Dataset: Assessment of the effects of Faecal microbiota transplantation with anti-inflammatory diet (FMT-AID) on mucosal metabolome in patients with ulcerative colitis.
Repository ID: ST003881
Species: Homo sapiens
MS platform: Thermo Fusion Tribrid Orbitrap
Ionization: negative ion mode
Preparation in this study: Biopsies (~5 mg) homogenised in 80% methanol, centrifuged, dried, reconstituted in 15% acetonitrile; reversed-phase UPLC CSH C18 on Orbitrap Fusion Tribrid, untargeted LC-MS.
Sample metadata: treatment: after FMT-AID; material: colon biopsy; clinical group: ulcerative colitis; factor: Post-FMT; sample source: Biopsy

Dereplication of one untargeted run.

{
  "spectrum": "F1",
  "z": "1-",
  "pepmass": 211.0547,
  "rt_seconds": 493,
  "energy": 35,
  "data": [[200.227, 66], [189.852, 84], [184.043, 315, "C8H10NO2S-"], [180.191, 89], [168.029, 72], [165.056, 110], [140.054, 254, "C7H10NS-"], [121.066, 225, "C8H9O-"], [68.050, 163, "C4H6N-"], [62.066, 66], [61.973, 78], [58.996, 999, "C2H3S-"], [52.034, 64]]
}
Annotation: Ion C9H11N2O2S-, likely [M-H]- of C9H12N2O2S; structure open. Likely class: Carboxylic acids and derivatives. Confidence 0.95.

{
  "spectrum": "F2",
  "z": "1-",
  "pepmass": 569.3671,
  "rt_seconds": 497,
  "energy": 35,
  "data": [[569.367, 999, "C27H49N6O7- precursor"], [399.261, 95, "C19H35N4O5-"], [376.950, 81], [342.959, 86], [326.825, 81], [299.209, 363, "C14H27N4O3-"], [281.198, 219, "C14H25N4O2-"], [242.187, 134, "C12H24N3O2-"], [229.156, 108, "C11H21N2O3-"], [186.124, 144, "C8H16N3O2-"], [185.165, 138, "C10H21N2O-"], [130.087, 711, "C6H12NO2-"], [129.103, 141, "C6H13N2O-"], [87.056, 149, "C3H7N2O-"]]
}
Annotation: Ion C27H49N6O7-, likely [M-H]- of C27H50N6O7; structure open. Confidence 0.96.

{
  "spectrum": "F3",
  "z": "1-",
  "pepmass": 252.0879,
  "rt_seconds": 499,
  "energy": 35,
  "data": [[208.098, 387, "C11H14NO3-"], [195.200, 36], [193.074, 244, "C10H11NO3-•"], [182.897, 38], [166.087, 51, "C9H12NO2-"], [123.032, 999, "C6H5NO2-•"], [122.025, 145, "C6H4NO2-"], [116.928, 90], [115.950, 35], [95.014, 35], [79.957, 126]]
}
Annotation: The ion is C12H14NO5-. Confidence 0.99.

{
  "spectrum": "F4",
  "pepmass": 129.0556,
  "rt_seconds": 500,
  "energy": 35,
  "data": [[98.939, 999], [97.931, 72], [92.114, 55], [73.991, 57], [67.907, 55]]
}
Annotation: Not annotated.

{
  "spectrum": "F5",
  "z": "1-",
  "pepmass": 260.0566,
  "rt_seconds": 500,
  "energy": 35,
  "data": [[260.057, 422, "C13H10NO5- precursor"], [216.066, 999, "C12H10NO3-"], [193.050, 203, "C10H9O4-"], [186.056, 162, "C11H8NO2-"], [185.048, 663, "C11H7NO2-•"], [158.061, 294, "C10H8NO-"], [157.053, 202, "C10H7NO-•"], [146.923, 191], [121.029, 142, "C7H5O2-"], [102.933, 537], [93.034, 208, "C6H5O-"], [79.957, 160], [78.980, 116], [61.988, 125]]
}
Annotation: The ion is C13H10NO5-. Confidence 0.96.

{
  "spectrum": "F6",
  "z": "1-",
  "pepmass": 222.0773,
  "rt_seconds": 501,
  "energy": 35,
  "data": [[222.077, 342, "C11H12NO4- precursor"], [178.087, 999, "C10H12NO2-"], [108.045, 94, "C6H6NO-"], [107.037, 901, "C6H5NO-•"], [101.941, 24]]
}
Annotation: The ion is C11H12NO4-. Likely class: Benzene and substituted derivatives. Confidence 1.00.

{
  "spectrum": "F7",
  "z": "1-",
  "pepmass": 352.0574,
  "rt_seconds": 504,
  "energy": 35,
  "data": [[352.057, 417, "C15H12F2N3O3S- precursor"], [318.069, 21], [306.029, 24], [303.046, 83], [229.025, 30], [215.009, 999, "C8H5F2N2OS- (*Sc1nc2ccc(OC(F)F)cc2[nH]1)"], [214.001, 356, "C8H4F2N2OS-•"], [195.003, 91, "C8H4FN2OS-"], [174.997, 49], [164.005, 30], [162.996, 28], [147.002, 174]]
}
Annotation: 4'-O-Demethyl pantoprazole sulfide, C15H13F2N3O3S, [M-H]-, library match (level 2). SMILES COc1c(CSc2nc3ccc(OC(F)F)cc3[nH]2)[nH]ccc1=O

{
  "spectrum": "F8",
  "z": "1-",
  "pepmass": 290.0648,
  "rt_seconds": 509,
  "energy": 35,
  "data": [[267.018, 63], [222.077, 967, "C11H12NO4-"], [200.202, 65], [178.087, 999, "C10H12NO2-"], [155.194, 62], [145.931, 70], [132.933, 65], [108.045, 76, "C6H6NO-"], [107.037, 528, "C6H5NO-•"], [103.961, 61], [101.941, 129], [101.098, 59], [96.960, 74], [64.090, 78]]
}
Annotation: Ion C12H13NNaO6-, likely [M-H+HCOONa]- of C11H13NO4; structure open. Likely class: Benzene and substituted derivatives. This ion alone may not settle the call. Confidence 0.92.

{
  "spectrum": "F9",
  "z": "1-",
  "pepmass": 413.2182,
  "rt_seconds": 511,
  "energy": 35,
  "data": [[368.217, 32], [367.212, 999, "C20H31O6-"], [318.074, 30], [281.045, 54], [137.097, 47, "C9H13O-"], [112.929, 22], [100.016, 25]]
}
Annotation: Best ion formula, uncertain: C21H33O8-. Confidence 0.84.

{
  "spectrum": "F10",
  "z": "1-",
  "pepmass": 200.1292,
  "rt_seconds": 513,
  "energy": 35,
  "data": [[200.129, 145, "C10H18NO3- precursor"], [181.783, 51], [156.111, 75], [130.087, 999, "C6H12NO2-"], [116.924, 55], [116.071, 207, "C5H10NO2-"], [101.934, 113]]
}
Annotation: Ion C10H18NO3-, likely [M-H]- of C10H19NO3; structure open. Likely class: Carboxylic acids and derivatives. Confidence 0.96.
Chance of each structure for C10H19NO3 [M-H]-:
- 0.25 C4:0 N-Acyl Leucine, CCCC(=O)NC(CC(C)C)C(=O)O
- 0.05 N-butyryl-isoleucine, CCCC(=O)NC(C(=O)O)C(C)CC
- 0.70 something else

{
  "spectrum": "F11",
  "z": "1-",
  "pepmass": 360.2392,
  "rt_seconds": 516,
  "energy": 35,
  "data": [[360.239, 173, "C18H34NO6- precursor"], [74.024, 317, "C2H4NO2-"], [61.988, 999]]
}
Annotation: The ion is C18H34NO6-. Confidence 0.97.

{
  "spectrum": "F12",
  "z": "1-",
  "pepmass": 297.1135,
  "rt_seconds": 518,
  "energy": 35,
  "data": [[297.113, 999, "C18H17O4- precursor"], [253.123, 360, "C17H17O2-"], [189.055, 177, "C11H9O3-"], [183.012, 51], [165.055, 88, "C9H9O3-"], [146.074, 30], [145.066, 115, "C10H9O-"], [133.066, 90, "C9H9O-"], [131.050, 66, "C9H7O-"], [121.066, 375, "C8H9O-"], [119.050, 133, "C8H7O-"], [107.050, 695, "C7H7O- (*Cc1cccc(O)c1)"], [106.042, 171, "C7H6O-•"], [96.960, 32]]
}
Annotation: Neutral formula C18H18O4 ([M-H]-); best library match Enterolactone, SMILES O=C1OCC(Cc2cccc(O)c2)C1Cc1cccc(O)c1. Stereochemistry is not determined. (Lignans, neolignans and related compounds / Furanoid lignans)

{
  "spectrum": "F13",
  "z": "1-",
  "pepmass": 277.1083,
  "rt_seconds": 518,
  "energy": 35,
  "data": [[277.108, 999, "C15H17O5- precursor"], [259.097, 186, "C15H15O4-"], [233.118, 108, "C14H17O3-"], [189.128, 191, "C13H17O-"], [178.128, 111], [175.148, 87], [171.118, 88, "C13H15-"], [149.060, 230, "C9H9O2-"], [147.044, 93], [75.088, 80], [66.954, 77]]
}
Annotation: The ion is C15H17O5-. Confidence 0.99.
Chance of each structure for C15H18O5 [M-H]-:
- 0.10 CC1(C)CC2C=C(C(=O)O)C3CC(=O)OCC(=O)C23C1
- 0.90 something else

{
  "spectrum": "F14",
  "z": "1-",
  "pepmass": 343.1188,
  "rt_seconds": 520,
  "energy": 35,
  "data": [[298.117, 21], [297.113, 999, "C18H17O4-"], [253.123, 196, "C17H17O2-"], [251.108, 23], [189.055, 106, "C11H9O3-"], [165.055, 60, "C9H9O3-"], [145.065, 45, "C10H9O-"], [133.066, 50, "C9H9O-"], [131.050, 37], [121.066, 200, "C8H9O-"], [119.050, 64, "C8H7O-"], [107.050, 317, "C7H7O-"], [106.042, 41]]
}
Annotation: The ion is C19H19O6-. Likely class: Furanoid lignans. Confidence 1.00.

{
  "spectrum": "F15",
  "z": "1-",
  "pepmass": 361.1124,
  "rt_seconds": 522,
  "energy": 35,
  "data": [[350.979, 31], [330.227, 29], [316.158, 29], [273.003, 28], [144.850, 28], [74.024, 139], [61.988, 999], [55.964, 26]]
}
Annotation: Not annotated.

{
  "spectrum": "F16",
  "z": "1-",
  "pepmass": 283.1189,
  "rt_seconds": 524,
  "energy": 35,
  "data": [[283.118, 374, "C14H19O6- precursor"], [239.129, 999, "C13H19O4-"], [151.113, 303, "C10H15O-"], [133.140, 179], [85.019, 165], [70.891, 160], [69.034, 161, "C4H5O-"], [62.004, 175], [57.034, 159, "C3H5O-"]]
}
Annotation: Ion C14H19O6-, likely [M-H]- of C14H20O6; structure open. Confidence 0.90.
Chance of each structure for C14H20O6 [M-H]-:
- 0.17 Cc1c(CCCC(C)O)oc(CCC(=O)O)c1C(=O)O
- 0.05 CC1OC1C1(C(=O)O)CCCCC1(C(=O)O)C1OC1C
- 0.78 something else

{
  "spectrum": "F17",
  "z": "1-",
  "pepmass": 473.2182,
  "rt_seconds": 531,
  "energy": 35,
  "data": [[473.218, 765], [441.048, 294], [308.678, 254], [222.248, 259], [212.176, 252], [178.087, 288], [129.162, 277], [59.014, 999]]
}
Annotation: Unknown.

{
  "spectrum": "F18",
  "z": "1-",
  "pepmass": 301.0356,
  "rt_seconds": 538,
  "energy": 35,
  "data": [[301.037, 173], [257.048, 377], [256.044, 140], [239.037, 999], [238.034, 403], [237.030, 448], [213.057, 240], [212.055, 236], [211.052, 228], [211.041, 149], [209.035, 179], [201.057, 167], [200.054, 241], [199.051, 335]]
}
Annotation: Unassigned.

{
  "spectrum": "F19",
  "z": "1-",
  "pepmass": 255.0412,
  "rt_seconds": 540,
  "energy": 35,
  "data": [[255.041, 446, "C13H7N2O4- precursor"], [237.030, 999], [211.051, 278, "C12H7N2O2-"], [210.043, 328], [209.035, 390], [199.051, 577, "C11H7N2O2-"], [165.111, 133], [96.960, 217], [79.957, 190], [78.959, 150], [56.998, 142, "C2HO2-"]]
}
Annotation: The ion is C13H7N2O4-. Confidence 1.00.

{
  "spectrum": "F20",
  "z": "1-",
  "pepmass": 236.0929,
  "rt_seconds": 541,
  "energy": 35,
  "data": [[236.092, 252, "C12H14NO4- precursor"], [192.103, 798, "C11H14NO2-"], [158.072, 20], [145.930, 57], [108.045, 86, "C6H6NO-"], [107.037, 999, "C6H5NO-•"], [101.941, 98], [79.957, 30]]
}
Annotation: Ion C12H14NO4-, likely [M-H]- of C12H15NO4; structure open. Likely class: Benzene and substituted derivatives. Confidence 0.99.

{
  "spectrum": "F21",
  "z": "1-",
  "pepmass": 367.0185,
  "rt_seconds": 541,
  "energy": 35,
  "data": [[299.031, 653], [255.041, 350, "C13H7N2O4-"], [237.030, 999], [211.051, 332, "C12H7N2O2-"], [210.043, 68], [209.035, 269], [199.051, 102, "C11H7N2O2-"], [183.056, 21], [181.040, 23]]
}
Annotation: Ion C15H8N2NaO8-, likely [M-H+HCOONa]- of C14H8N2O6; structure open. Likely class: Diazanaphthalenes. This ion alone may not settle the call. Confidence 0.93.

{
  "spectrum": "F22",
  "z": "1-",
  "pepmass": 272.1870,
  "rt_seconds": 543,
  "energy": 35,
  "data": [[272.187, 999, "C14H26NO4- precursor"], [246.822, 77], [226.181, 284, "C13H24NO2-"], [209.154, 134, "C13H21O2-"], [136.866, 92], [90.972, 73]]
}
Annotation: The ion is C14H26NO4-. Confidence 0.96.

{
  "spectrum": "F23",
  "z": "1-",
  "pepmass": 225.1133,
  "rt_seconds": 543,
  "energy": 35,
  "data": [[192.139, 238], [181.123, 518, "C11H17O2-"], [179.071, 528, "C10H11O3-"], [163.854, 251], [152.067, 225], [94.938, 268], [93.034, 274, "C6H5O-"], [92.027, 582, "C6H4O-•"], [90.896, 225], [89.024, 999, "C3H5O3-"], [71.014, 255, "C3H3O2-"]]
}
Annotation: The ion is C12H17O4-. Confidence 0.95.

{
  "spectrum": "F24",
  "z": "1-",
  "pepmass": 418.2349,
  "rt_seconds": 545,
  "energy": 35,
  "data": [[373.233, 26], [372.229, 999, "C21H30N3O3-"], [282.252, 32]]
}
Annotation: The ion is C22H32N3O5-. Confidence 0.93.

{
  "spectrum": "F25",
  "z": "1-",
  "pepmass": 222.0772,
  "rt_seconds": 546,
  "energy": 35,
  "data": [[222.077, 265, "C11H12NO4- precursor"], [178.087, 894, "C10H12NO2-"], [177.996, 27], [145.930, 38], [108.045, 95, "C6H6NO-"], [107.037, 999, "C6H5NO-•"], [101.941, 119], [90.035, 32]]
}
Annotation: Ion C11H12NO4-, likely [M-H]- of C11H13NO4; structure open. Likely class: Benzene and substituted derivatives. Confidence 1.00.
Chance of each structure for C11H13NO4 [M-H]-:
- 0.10 5-(butanoylamino)-2-hydroxybenzoic acid, CCCC(=O)Nc1ccc(O)c(C(=O)O)c1
- 0.06 2-hydroxy-5-(2-methylpropanoylamino)benzoic acid, CC(C)C(=O)Nc1ccc(O)c(C(=O)O)c1
- 0.84 something else

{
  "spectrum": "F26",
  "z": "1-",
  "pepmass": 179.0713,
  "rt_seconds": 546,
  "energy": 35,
  "data": [[179.071, 324, "C10H11O3- precursor"], [137.024, 145, "C7H5O3-"], [136.016, 146, "C7H4O3-•"], [135.045, 35], [93.034, 306, "C6H5O-"], [92.026, 999, "C6H4O-•"], [84.990, 165]]
}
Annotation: The ion is C10H11O3-. Likely class: Benzene and substituted derivatives. Confidence 1.00.

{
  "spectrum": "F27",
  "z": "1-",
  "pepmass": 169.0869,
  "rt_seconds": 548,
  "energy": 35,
  "data": [[159.883, 258], [125.097, 999, "C8H13O-"], [125.024, 419, "C6H5O3-"], [108.114, 249], [78.959, 331], [73.045, 251], [71.050, 586, "C4H7O-"], [70.968, 253]]
}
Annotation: The ion is C9H13O3-. Confidence 0.94.
Chance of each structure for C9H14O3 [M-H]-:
- 0.14 Myrotheciumone A, CC1C2CC(=O)OC2CC1(C)O
- 0.86 something else

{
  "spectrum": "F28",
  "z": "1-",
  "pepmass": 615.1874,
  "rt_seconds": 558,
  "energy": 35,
  "data": [[615.188, 62, "C34H31O11- precursor"], [495.166, 25], [137.024, 999, "C7H5O3-"], [93.034, 485, "C6H5O-"], [92.026, 34]]
}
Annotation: Ion C34H31O11-, likely [M-H]- of C34H32O11; structure open. Confidence 0.99.
Chance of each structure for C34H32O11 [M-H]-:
- 0.04 COc1cc(C(O)C(COC(=O)c2ccc(O)cc2)Oc2ccc(C=CCOC(=O)c3ccc(O)cc3)cc2OC)ccc1O (in silico)
- 0.04 COc1cc(C2OC(c3ccc(OC(=O)c4ccc(O)cc4)c(OC)c3)C(CO)C2CO)ccc1OC(=O)c1ccc(O)cc1
- 0.03 COc1ccc(C(O)C(COC(=O)c2ccc(O)cc2)Oc2ccc(C=CCOC(=O)c3ccc(O)cc3)cc2OC)cc1O (in silico)
- 0.89 something else

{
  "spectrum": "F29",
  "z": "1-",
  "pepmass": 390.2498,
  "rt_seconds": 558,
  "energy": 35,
  "data": [[386.850, 107], [376.325, 106], [344.244, 999, "C18H34NO5-"], [342.240, 109], [292.086, 105], [255.233, 243, "C16H31O2-"], [226.181, 629, "C13H24NO2-"], [160.001, 95], [136.057, 101], [102.933, 155], [100.933, 191], [87.033, 116], [61.988, 236], [52.948, 97]]
}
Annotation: The ion is C19H36NO7-. Confidence 0.97.

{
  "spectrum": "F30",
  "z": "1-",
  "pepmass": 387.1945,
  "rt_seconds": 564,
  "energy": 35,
  "data": [[359.678, 103], [351.217, 182, "C20H31O5-"], [333.206, 791, "C20H29O4-"], [315.197, 609, "C20H27O3-"], [306.176, 92], [271.207, 999, "C19H27O-"], [233.118, 208], [191.943, 95], [189.128, 545, "C13H17O-"], [113.097, 121, "C7H13O-"], [109.066, 200, "C7H9O-"], [100.933, 110], [61.988, 105], [59.014, 95, "C2H3O2-"]]
}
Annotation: The ion is C20H32ClO5-. Likely class: Fatty Acyls. Confidence 1.00.

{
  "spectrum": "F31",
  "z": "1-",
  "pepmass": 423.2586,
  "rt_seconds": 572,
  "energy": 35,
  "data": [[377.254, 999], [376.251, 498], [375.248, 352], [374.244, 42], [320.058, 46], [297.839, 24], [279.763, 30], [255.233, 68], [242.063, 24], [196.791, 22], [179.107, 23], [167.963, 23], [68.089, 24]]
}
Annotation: No confident match or formula.

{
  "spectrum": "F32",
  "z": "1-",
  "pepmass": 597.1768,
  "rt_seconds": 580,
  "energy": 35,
  "data": [[137.024, 999, "C7H5O3-"], [93.034, 276, "C6H5O-"]]
}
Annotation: Ion C34H29O10-, likely [M-H]- of C34H30O10; structure open. Likely class: 2-arylbenzofuran flavonoids. Confidence 0.99.
Chance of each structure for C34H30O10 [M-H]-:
- 0.48 Quiquesetinerviusin a, COc1cc(C2Oc3c(OC)cc(C=CCOC(=O)c4ccc(O)cc4)cc3C2COC(=O)c2ccc(O)cc2)ccc1O
- 0.52 something else

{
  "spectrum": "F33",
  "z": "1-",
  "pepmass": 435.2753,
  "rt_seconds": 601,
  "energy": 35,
  "data": [[407.280, 27], [390.273, 37], [389.270, 999, "C24H37O4-"], [277.181, 106, "C17H25O3-"], [171.139, 36], [152.995, 130], [78.959, 88], [59.014, 75, "C2H3O2-"]]
}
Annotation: The ion is C25H39O6-. Likely class: Steroids and steroid derivatives. Confidence 0.98.
